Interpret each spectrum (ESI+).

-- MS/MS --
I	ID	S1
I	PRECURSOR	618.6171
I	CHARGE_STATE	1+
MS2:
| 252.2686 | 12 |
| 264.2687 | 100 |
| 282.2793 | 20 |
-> [M+H-H2O]+ of Cer 18:1;O2/23:0, C41H81NO3 (rule-based lipid annotation). Eluted at 64.0 min.
Peak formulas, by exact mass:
252.2686 = C17H34N+
264.2687 = C18H34N+
282.2793 = C18H36NO+

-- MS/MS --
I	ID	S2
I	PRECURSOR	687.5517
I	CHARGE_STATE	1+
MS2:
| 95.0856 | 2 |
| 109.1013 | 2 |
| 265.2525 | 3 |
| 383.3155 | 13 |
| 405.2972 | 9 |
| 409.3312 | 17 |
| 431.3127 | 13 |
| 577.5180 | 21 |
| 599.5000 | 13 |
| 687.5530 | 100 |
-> Ion C41H76NaO6+, likely [M+Na]+ of C41H76O6; structure open. Likely class: Glycerolipids. Estimated probability 1.00. Eluted at 64.2 min.
Peak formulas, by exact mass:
95.0856 = C7H11+
109.1013 = C8H13+
265.2525 = C18H33O+
383.3155 = C23H43O4+
405.2972 = C23H42NaO4+
409.3312 = C25H45O4+
431.3127 = C25H44NaO4+
599.5000 = C37H68NaO4+ (C4H8O2 lost)
687.5530 = precursor

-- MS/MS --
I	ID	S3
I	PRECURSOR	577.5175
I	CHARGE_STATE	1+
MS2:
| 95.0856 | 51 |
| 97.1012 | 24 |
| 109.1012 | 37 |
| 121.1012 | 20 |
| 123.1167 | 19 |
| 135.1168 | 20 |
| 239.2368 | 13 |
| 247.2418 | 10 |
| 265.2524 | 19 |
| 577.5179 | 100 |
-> Composition C37H69O4+; not identified further. Likely class: Glycerolipids. Estimated probability 1.00. Eluted at 64.2 min.
Peak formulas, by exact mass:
95.0856 = C7H11+
97.1012 = C7H13+
109.1012 = C8H13+
121.1012 = C9H13+
123.1167 = C9H15+
135.1168 = C10H15+
239.2368 = C16H31O+
247.2418 = C18H31+
265.2524 = C18H33O+
577.5179 = precursor

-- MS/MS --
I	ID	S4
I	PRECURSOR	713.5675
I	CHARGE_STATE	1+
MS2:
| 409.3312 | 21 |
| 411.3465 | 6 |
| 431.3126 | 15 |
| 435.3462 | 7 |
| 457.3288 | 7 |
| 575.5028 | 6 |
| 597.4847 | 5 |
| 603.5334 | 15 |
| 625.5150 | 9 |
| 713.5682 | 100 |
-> Best ion formula, uncertain: C43H78NaO6+. Eluted at 64.5 min.
Peak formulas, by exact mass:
409.3312 = C25H45O4+
411.3465 = C25H47O4+
431.3126 = C25H44NaO4+
457.3288 = C27H46NaO4+
597.4847 = C37H66NaO4+
625.5150 = C39H70NaO4+ (C4H8O2 lost)
713.5682 = precursor

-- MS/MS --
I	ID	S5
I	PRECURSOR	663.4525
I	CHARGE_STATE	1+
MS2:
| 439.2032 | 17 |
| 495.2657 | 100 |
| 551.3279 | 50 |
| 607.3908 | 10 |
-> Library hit: Tris(2,4-di-tert-butylphenyl)phosphate; C42H63O4P; [M+H]+; c1cc(OP(=O)(Oc2ccc(C(C)(C)C)cc2C(C)(C)C)Oc2ccc(C(C)(C)C)cc2C(C)(C)C)c(C(C)(C)C)cc1C(C)(C)C. Eluted at 64.6 min.
Peak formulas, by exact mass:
439.2032 = C26H32O4P+
495.2657 = C30H40O4P+
551.3279 = C34H48O4P+
607.3908 = C38H56O4P+ (C4H8 lost)

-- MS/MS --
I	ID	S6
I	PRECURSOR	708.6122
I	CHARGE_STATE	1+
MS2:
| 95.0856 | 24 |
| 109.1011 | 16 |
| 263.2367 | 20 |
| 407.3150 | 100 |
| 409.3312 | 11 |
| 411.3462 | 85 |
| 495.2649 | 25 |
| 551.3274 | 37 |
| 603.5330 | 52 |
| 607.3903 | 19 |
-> Ion C43H82NO6+, likely [M+NH4]+ of C43H78O6; structure open. Likely class: Glycerolipids. Estimated probability 0.98. Eluted at 64.8 min.
Peak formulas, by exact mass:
95.0856 = C7H11+
109.1011 = C8H13+
263.2367 = C18H31O+
407.3150 = C25H43O4+
409.3312 = C25H45O4+
411.3462 = C25H47O4+
603.5330 = C39H71O4+

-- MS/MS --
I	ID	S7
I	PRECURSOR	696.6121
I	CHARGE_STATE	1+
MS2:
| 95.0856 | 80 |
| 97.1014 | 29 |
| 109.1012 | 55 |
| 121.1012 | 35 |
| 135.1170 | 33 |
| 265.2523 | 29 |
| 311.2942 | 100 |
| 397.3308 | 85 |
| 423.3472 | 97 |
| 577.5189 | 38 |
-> Ion C42H82NO6+, likely [M+NH4]+ of C42H78O6; structure open. Estimated probability 0.96. Eluted at 64.9 min.
Peak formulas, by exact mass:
95.0856 = C7H11+
97.1014 = C7H13+
109.1012 = C8H13+
121.1012 = C9H13+
135.1170 = C10H15+
265.2523 = C18H33O+
311.2942 = C20H39O2+
397.3308 = C24H45O4+
423.3472 = C26H47O4+
577.5189 = C37H69O4+

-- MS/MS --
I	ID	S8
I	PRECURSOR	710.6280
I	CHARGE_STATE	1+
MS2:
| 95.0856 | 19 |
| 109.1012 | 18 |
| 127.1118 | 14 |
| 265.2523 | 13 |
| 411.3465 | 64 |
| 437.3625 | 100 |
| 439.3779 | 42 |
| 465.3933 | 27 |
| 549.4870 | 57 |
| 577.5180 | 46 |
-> Lipid: TG 40:1 (C43H80O6, [M+NH4]+). Sum composition; the individual chains are not resolved. Eluted at 65.5 min.
Peak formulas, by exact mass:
95.0856 = C7H11+
109.1012 = C8H13+
127.1118 = C8H15O+
265.2523 = C18H33O+
411.3465 = C25H47O4+
437.3625 = C27H49O4+
439.3779 = C27H51O4+
465.3933 = C29H53O4+
549.4870 = C35H65O4+
577.5180 = C37H69O4+

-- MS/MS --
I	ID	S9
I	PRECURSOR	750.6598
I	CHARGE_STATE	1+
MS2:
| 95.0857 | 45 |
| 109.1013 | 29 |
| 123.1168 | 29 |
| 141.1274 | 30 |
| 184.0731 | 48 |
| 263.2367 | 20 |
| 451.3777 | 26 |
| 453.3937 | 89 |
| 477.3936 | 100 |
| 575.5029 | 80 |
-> triacylglycerol; TG 43:2; C46H84O6; [M+NH4]+. Eluted at 66.6 min.
Peak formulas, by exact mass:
95.0857 = C7H11+
109.1013 = C8H13+
123.1168 = C9H15+
141.1274 = C9H17O+
263.2367 = C18H31O+
451.3777 = C28H51O4+
453.3937 = C28H53O4+
477.3936 = C30H53O4+
575.5029 = C37H67O4+

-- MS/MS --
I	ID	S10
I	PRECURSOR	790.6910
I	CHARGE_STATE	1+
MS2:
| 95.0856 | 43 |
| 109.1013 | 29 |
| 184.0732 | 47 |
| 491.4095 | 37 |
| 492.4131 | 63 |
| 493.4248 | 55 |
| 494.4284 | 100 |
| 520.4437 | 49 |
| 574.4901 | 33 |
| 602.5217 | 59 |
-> triacylglycerol; TG 46:3; C49H88O6; [M+NH4]+. Eluted at 67.2 min.
Peak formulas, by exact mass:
95.0856 = C7H11+
109.1013 = C8H13+
491.4095 = C31H55O4+
493.4248 = C31H57O4+

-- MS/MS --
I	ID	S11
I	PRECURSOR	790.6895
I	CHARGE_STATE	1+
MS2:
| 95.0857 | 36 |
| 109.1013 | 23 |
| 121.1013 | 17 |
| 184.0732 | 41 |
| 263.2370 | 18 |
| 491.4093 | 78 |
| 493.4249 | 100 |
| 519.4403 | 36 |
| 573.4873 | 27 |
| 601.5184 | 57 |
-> Lipid: TG 46:3 (C49H88O6, [M+NH4]+). Eluted at 67.3 min.
Peak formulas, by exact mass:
95.0857 = C7H11+
109.1013 = C8H13+
121.1013 = C9H13+
263.2370 = C18H31O+
491.4093 = C31H55O4+
493.4249 = C31H57O4+
519.4403 = C33H59O4+
573.4873 = C37H65O4+
601.5184 = C39H69O4+

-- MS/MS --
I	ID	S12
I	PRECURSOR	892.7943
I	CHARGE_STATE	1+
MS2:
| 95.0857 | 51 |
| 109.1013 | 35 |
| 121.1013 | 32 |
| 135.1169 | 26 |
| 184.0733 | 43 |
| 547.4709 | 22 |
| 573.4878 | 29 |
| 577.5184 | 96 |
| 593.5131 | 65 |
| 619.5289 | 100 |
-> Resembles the [M+NH4]+ spectrum of TG 52:3 (m/z 874.7858); the precursor differs by +H2O. That gives C55H106NO7+. The link is tentative. Eluted at 67.7 min.
Peak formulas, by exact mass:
95.0857 = C7H11+
109.1013 = C8H13+
121.1013 = C9H13+
135.1169 = C10H15+
577.5184 = C37H69O4+
593.5131 = C37H69O5+
619.5289 = C39H71O5+

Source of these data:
Organism or sample type: Mus musculus
MS platform: LTQ Orbitrap Velos Pro
Preparation in this study: Lung homogenized in ammonium bicarbonate; MPLEx chloroform/methanol extraction, lipid (organic) phase analysed by LC-MS/MS on LTQ Orbitrap Velos Pro, positive mode.
Material: lung
Time: 1 days
Treatment: mock inoculation (PBS)
Method: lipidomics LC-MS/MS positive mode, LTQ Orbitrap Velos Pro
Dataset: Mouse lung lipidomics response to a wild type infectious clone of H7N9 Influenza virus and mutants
Tags: omics, lipidomics, H7N9
